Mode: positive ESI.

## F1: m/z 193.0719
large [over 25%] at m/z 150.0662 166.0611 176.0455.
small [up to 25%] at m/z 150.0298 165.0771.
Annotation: C8H9N4O2+; most likely C8H8N4O2 as [M+H]+. No structure assigned. Observed at 10.3 min.
Annotated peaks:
  150.0662 C7H8N3O+ (loss of HNCO)
  165.0771 C7H9N4O+ (loss of CO)
  166.0611 C7H8N3O2+ (loss of HCN)
  176.0455 C8H6N3O2+ (loss of NH3)

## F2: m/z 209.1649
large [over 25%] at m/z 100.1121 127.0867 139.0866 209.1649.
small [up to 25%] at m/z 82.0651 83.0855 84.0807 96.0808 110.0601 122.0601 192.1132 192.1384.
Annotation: C12H21N2O+; most likely C12H20N2O as [M+H]+. No structure assigned. Observed at 14.9 min.
Annotated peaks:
  83.0855 C6H11+
  96.0808 C6H10N+
  100.1121 C6H14N+
  110.0601 C6H8NO+ (loss of C6H13N)
  127.0867 C6H11N2O+ (loss of C6H10)
  139.0866 C7H11N2O+ (loss of C5H10)
  192.1384 C12H18NO+ (loss of NH3)
  209.1649 precursor

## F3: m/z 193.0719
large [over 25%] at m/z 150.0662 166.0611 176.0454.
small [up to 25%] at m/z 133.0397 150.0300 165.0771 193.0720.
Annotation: C8H9N4O2+; most likely C8H8N4O2 as [M+H]+. No structure assigned. Observed at 7.7 min.
Annotated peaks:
  150.0662 C7H8N3O+ (loss of HNCO)
  165.0771 C7H9N4O+ (loss of CO)
  166.0611 C7H8N3O2+ (loss of HCN)
  176.0454 C8H6N3O2+ (loss of NH3)
  193.0720 precursor

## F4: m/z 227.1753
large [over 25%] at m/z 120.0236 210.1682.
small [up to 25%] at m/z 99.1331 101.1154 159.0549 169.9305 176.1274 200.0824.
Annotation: Not annotated. Observed at 11.3 min.

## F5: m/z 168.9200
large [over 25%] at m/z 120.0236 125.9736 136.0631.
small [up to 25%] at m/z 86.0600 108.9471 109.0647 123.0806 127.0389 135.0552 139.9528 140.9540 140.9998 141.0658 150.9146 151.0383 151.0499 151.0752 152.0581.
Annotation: Not annotated. Observed at 11.2 min.

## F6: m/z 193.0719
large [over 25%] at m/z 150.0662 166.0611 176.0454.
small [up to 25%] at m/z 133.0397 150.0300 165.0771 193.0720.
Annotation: C8H9N4O2+; most likely C8H8N4O2 as [M+H]+. No structure assigned. Observed at 7.2 min.
Annotated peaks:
  150.0662 C7H8N3O+ (loss of HNCO)
  165.0771 C7H9N4O+ (loss of CO)
  166.0611 C7H8N3O2+ (loss of HCN)
  176.0454 C8H6N3O2+ (loss of NH3)
  193.0720 precursor

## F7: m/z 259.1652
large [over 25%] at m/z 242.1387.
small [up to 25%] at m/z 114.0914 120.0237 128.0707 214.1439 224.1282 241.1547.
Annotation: C12H23N2O4+; most likely C12H22N2O4 as [M+H]+. No structure assigned. Observed at 14.8 min.
Candidates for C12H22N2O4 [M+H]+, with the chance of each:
  NC(=O)CCCCC(=O)NCCCCCC(=O)O (in silico), p=0.12
  none of these, p=0.88
Annotated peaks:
  114.0914 C6H12NO+
  128.0707 C6H10NO2+
  214.1439 C11H20NO3+ (loss of CH3NO)
  224.1282 C12H18NO3+ (loss of H2O + NH3)
  241.1547 C12H21N2O3+ (loss of H2O)
  242.1387 C12H20NO4+ (loss of NH3)

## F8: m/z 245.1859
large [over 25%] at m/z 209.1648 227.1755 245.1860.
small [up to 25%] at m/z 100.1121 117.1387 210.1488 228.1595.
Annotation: C12H25N2O3+; most likely C12H24N2O3 as [M+H]+. No structure assigned. Observed at 13.2 min.
Candidates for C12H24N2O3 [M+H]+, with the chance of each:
  6-(6-aminohexylamino)-6-oxohexanoic acid, NCCCCCCNC(=O)CCCCC(=O)O (in silico), p=0.14
  none of these, p=0.86
Annotated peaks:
  100.1121 C6H14N+
  117.1387 C6H17N2+
  209.1648 C12H21N2O+ (loss of 2 H2O)
  210.1488 C12H20NO2+ (loss of H2O + NH3)
  227.1755 C12H23N2O2+ (loss of H2O)
  228.1595 C12H22NO3+ (loss of NH3)
  245.1860 precursor

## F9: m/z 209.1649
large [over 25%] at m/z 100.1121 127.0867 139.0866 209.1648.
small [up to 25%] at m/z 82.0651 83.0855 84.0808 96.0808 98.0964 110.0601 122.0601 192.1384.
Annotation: Composition C12H21N2O+; not identified further. May be an in-source fragment. Observed at 13.2 min.
Annotated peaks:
  82.0651 C5H8N+
  83.0855 C6H11+
  96.0808 C6H10N+
  100.1121 C6H14N+
  110.0601 C6H8NO+ (loss of C6H13N)
  127.0867 C6H11N2O+ (loss of C6H10)
  139.0866 C7H11N2O+ (loss of C5H10)
  192.1384 C12H18NO+ (loss of NH3)
  209.1648 precursor

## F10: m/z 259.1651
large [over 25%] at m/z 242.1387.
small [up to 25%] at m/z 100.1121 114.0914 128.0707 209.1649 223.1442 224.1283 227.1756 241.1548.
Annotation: C12H23N2O4+; most likely C12H22N2O4 as [M+H]+. No structure assigned. Observed at 13.0 min.
Candidates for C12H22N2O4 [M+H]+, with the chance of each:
  NC(=O)CCCCC(=O)NCCCCCC(=O)O (in silico), p=0.12
  none of these, p=0.88
Annotated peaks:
  114.0914 C6H12NO+
  128.0707 C6H10NO2+
  224.1283 C12H18NO3+ (loss of H2O + NH3)
  241.1548 C12H21N2O3+ (loss of H2O)
  242.1387 C12H20NO4+ (loss of NH3)

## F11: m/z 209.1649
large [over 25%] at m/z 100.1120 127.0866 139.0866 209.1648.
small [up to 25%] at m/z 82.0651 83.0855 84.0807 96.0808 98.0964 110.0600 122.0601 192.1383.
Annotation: C12H21N2O+; most likely C12H20N2O as [M+H]+. No structure assigned. Observed at 12.6 min.
Annotated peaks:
  83.0855 C6H11+
  96.0808 C6H10N+
  100.1120 C6H14N+
  110.0600 C6H8NO+ (loss of C6H13N)
  127.0866 C6H11N2O+ (loss of C6H10)
  139.0866 C7H11N2O+ (loss of C5H10)
  192.1383 C12H18NO+ (loss of NH3)
  209.1648 precursor

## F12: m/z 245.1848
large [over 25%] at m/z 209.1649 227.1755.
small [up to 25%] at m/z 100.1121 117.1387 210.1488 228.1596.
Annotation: C12H25N2O3+; most likely C12H24N2O3 as [M+H]+. No structure assigned. Observed at 7.0 min.
Candidates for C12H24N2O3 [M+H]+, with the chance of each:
  6-(6-aminohexylamino)-6-oxohexanoic acid, NCCCCCCNC(=O)CCCCC(=O)O (in silico), p=0.14
  none of these, p=0.86
Annotated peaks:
  100.1121 C6H14N+
  117.1387 C6H17N2+
  209.1649 C12H21N2O+ (loss of 2 H2O)
  210.1488 C12H20NO2+ (loss of H2O + NH3)
  227.1755 C12H23N2O2+ (loss of H2O)

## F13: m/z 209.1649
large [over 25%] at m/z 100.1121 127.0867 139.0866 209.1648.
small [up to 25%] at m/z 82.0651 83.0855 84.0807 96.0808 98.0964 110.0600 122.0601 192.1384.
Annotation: C12H21N2O+; most likely C12H20N2O as [M+H]+. No structure assigned. Observed at 14.3 min.
Annotated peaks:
  83.0855 C6H11+
  96.0808 C6H10N+
  100.1121 C6H14N+
  110.0600 C6H8NO+ (loss of C6H13N)
  127.0867 C6H11N2O+ (loss of C6H10)
  139.0866 C7H11N2O+ (loss of C5H10)
  192.1384 C12H18NO+ (loss of NH3)
  209.1648 precursor

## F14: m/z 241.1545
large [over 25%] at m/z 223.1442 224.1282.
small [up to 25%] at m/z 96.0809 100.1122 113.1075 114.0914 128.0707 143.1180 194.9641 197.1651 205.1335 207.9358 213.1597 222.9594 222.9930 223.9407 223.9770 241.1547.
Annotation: C12H21N2O3+; most likely C12H20N2O3 as [M+H]+. No structure assigned. Observed at 13.3 min.
Annotated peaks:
  114.0914 C6H12NO+
  143.1180 C7H15N2O+ (loss of C5H6O2)
  205.1335 C12H17N2O+ (loss of 2 H2O)
  223.1442 C12H19N2O2+ (loss of H2O)
  224.1282 C12H18NO3+ (loss of NH3)
  241.1547 precursor

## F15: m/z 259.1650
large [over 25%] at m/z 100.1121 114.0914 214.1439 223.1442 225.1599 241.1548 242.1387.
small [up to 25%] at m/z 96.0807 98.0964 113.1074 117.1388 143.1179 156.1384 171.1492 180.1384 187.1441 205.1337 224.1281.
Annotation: C12H23N2O4+; most likely C12H22N2O4 as [M+H]+. No structure assigned. Observed at 12.4 min.
Annotated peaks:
  96.0807 C6H10N+
  98.0964 C6H12N+
  100.1121 C6H14N+
  113.1074 C6H13N2+
  114.0914 C6H12NO+
  117.1388 C6H17N2+
  143.1179 C7H15N2O+
  156.1384 C9H18NO+
  171.1492 C9H19N2O+ (loss of C3H4O3)
  180.1384 C11H18NO+ (loss of CH5NO3)
  187.1441 C9H19N2O2+ (loss of C3H4O2)
  205.1337 C12H17N2O+ (loss of 3 H2O)
  214.1439 C11H20NO3+ (loss of CH3NO)
  223.1442 C12H19N2O2+ (loss of 2 H2O)
  224.1281 C12H18NO3+ (loss of H2O + NH3)
  241.1548 C12H21N2O3+ (loss of H2O)
  242.1387 C12H20NO4+ (loss of NH3)

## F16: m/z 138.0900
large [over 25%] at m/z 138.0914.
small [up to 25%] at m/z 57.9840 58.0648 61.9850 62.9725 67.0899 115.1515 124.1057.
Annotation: Unknown. Observed at 12.8 min.

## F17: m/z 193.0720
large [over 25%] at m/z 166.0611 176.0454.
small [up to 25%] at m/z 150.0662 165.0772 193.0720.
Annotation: C8H9N4O2+; most likely C8H8N4O2 as [M+H]+. No structure assigned. Observed at 8.8 min.
Annotated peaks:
  150.0662 C7H8N3O+ (loss of HNCO)
  165.0772 C7H9N4O+ (loss of CO)
  166.0611 C7H8N3O2+ (loss of HCN)
  176.0454 C8H6N3O2+ (loss of NH3)
  193.0720 precursor

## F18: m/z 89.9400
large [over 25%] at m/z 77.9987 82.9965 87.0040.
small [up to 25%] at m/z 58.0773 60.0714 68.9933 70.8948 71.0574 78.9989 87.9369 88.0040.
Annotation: Unassigned. Observed at 9.7 min.

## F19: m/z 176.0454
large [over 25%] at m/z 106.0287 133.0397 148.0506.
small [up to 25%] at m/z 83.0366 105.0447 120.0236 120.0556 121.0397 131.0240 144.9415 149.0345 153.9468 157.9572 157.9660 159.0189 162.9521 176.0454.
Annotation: Composition C8H6N3O2+; not identified further. Observed at 8.2 min.
Annotated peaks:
  105.0447 C6H5N2+ (loss of C2HNO2)
  106.0287 C6H4NO+ (loss of C2H2N2O)
  120.0556 C6H6N3+ (loss of C2O2)
  121.0397 C6H5N2O+ (loss of C2HNO)
  133.0397 C7H5N2O+ (loss of HNCO)
  148.0506 C7H6N3O+ (loss of CO)
  149.0345 C7H5N2O2+ (loss of HCN)
  176.0454 precursor

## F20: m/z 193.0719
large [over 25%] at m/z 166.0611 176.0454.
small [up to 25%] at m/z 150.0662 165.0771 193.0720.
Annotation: C8H9N4O2+; most likely C8H8N4O2 as [M+H]+. No structure assigned. Observed at 8.3 min.
Annotated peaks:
  150.0662 C7H8N3O+ (loss of HNCO)
  165.0771 C7H9N4O+ (loss of CO)
  166.0611 C7H8N3O2+ (loss of HCN)
  176.0454 C8H6N3O2+ (loss of NH3)
  193.0720 precursor

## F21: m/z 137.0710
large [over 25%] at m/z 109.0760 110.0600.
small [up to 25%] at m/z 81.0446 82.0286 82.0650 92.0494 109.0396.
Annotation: Composition C7H9N2O+; not identified further. Observed at 15.4 min.
Annotated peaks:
  82.0650 C5H8N+ (loss of C2HNO)
  92.0494 C6H6N+ (loss of CH3NO)
  109.0396 C5H5N2O+ (loss of C2H4)
  109.0760 C6H9N2+ (loss of CO)
  110.0600 C6H8NO+ (loss of HCN)

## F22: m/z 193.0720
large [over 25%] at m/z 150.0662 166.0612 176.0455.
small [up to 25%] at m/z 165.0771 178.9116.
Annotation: C8H9N4O2+; most likely C8H8N4O2 as [M+H]+. No structure assigned. Observed at 9.7 min.
Annotated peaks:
  150.0662 C7H8N3O+ (loss of HNCO)
  165.0771 C7H9N4O+ (loss of CO)
  166.0612 C7H8N3O2+ (loss of HCN)
  176.0455 C8H6N3O2+ (loss of NH3)

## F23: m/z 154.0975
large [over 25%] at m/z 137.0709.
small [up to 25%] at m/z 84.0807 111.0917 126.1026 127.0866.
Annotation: Composition C7H12N3O+; not identified further. Observed at 14.9 min.
Annotated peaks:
  84.0807 C5H10N+ (loss of C2H2N2O)
  111.0917 C6H11N2+ (loss of HNCO)
  126.1026 C6H12N3+ (loss of CO)
  127.0866 C6H11N2O+ (loss of HCN)
  137.0709 C7H9N2O+ (loss of NH3)

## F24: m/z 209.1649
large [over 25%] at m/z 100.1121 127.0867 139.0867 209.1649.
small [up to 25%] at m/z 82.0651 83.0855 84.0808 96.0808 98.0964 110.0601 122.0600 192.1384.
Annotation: C12H21N2O+; most likely C12H20N2O as [M+H]+. No structure assigned. Observed at 13.8 min.
Annotated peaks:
  83.0855 C6H11+
  96.0808 C6H10N+
  100.1121 C6H14N+
  110.0601 C6H8NO+ (loss of C6H13N)
  127.0867 C6H11N2O+ (loss of C6H10)
  139.0867 C7H11N2O+ (loss of C5H10)
  192.1384 C12H18NO+ (loss of NH3)
  209.1649 precursor

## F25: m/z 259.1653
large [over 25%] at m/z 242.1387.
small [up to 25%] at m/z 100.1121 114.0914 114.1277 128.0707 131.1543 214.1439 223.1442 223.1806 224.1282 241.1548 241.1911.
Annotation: C12H23N2O4+; most likely C12H22N2O4 as [M+H]+. No structure assigned. Observed at 13.5 min.
Candidates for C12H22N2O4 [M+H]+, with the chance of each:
  NC(=O)CCCCC(=O)NCCCCCC(=O)O (in silico), p=0.12
  none of these, p=0.88
Annotated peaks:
  114.0914 C6H12NO+
  114.1277 C7H16N+
  128.0707 C6H10NO2+
  214.1439 C11H20NO3+ (loss of CH3NO)
  224.1282 C12H18NO3+ (loss of H2O + NH3)
  241.1548 C12H21N2O3+ (loss of H2O)
  242.1387 C12H20NO4+ (loss of NH3)

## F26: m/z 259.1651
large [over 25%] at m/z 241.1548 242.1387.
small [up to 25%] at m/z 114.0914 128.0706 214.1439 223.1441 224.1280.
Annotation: C12H23N2O4+; most likely C12H22N2O4 as [M+H]+. No structure assigned. Observed at 14.2 min.
Candidates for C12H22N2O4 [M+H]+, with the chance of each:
  NC(=O)CCCCC(=O)NCCCCCC(=O)O (in silico), p=0.12
  none of these, p=0.88
Annotated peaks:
  114.0914 C6H12NO+
  128.0706 C6H10NO2+
  214.1439 C11H20NO3+ (loss of CH3NO)
  241.1548 C12H21N2O3+ (loss of H2O)
  242.1387 C12H20NO4+ (loss of NH3)

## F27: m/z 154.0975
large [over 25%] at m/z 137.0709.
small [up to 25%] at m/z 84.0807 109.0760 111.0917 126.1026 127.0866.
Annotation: Composition C7H12N3O+; not identified further. Observed at 14.4 min.
Annotated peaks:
  84.0807 C5H10N+ (loss of C2H2N2O)
  111.0917 C6H11N2+ (loss of HNCO)
  126.1026 C6H12N3+ (loss of CO)
  127.0866 C6H11N2O+ (loss of HCN)
  137.0709 C7H9N2O+ (loss of NH3)

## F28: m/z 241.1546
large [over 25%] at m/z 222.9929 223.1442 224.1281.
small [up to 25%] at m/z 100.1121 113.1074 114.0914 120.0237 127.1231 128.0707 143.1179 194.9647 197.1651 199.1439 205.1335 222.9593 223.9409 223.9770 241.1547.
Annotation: C12H21N2O3+; most likely C12H20N2O3 as [M+H]+. No structure assigned. Observed at 13.9 min.
Annotated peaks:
  100.1121 C6H14N+
  114.0914 C6H12NO+
  128.0707 C6H10NO2+
  143.1179 C7H15N2O+ (loss of C5H6O2)
  205.1335 C12H17N2O+ (loss of 2 H2O)
  223.1442 C12H19N2O2+ (loss of H2O)
  224.1281 C12H18NO3+ (loss of NH3)
  241.1547 precursor

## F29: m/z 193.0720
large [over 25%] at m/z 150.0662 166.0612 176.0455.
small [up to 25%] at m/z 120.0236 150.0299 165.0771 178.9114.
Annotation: C8H9N4O2+; most likely C8H8N4O2 as [M+H]+. No structure assigned. Observed at 10.8 min.
Annotated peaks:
  150.0662 C7H8N3O+ (loss of HNCO)
  165.0771 C7H9N4O+ (loss of CO)
  166.0612 C7H8N3O2+ (loss of HCN)
  176.0455 C8H6N3O2+ (loss of NH3)

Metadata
Source given for the study: environmental samples
Mass spectrometer: LTQ Orbitrap Velos Pro
Preparation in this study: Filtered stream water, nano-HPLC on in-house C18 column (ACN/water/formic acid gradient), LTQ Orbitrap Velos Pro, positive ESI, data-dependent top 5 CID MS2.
Time: day 7
Health: hydraulic fracturing impacted
Material: stream water
Treatment: DBNPA biocide
Setting: Laurel stream
Microcosm type: abiotic
Project: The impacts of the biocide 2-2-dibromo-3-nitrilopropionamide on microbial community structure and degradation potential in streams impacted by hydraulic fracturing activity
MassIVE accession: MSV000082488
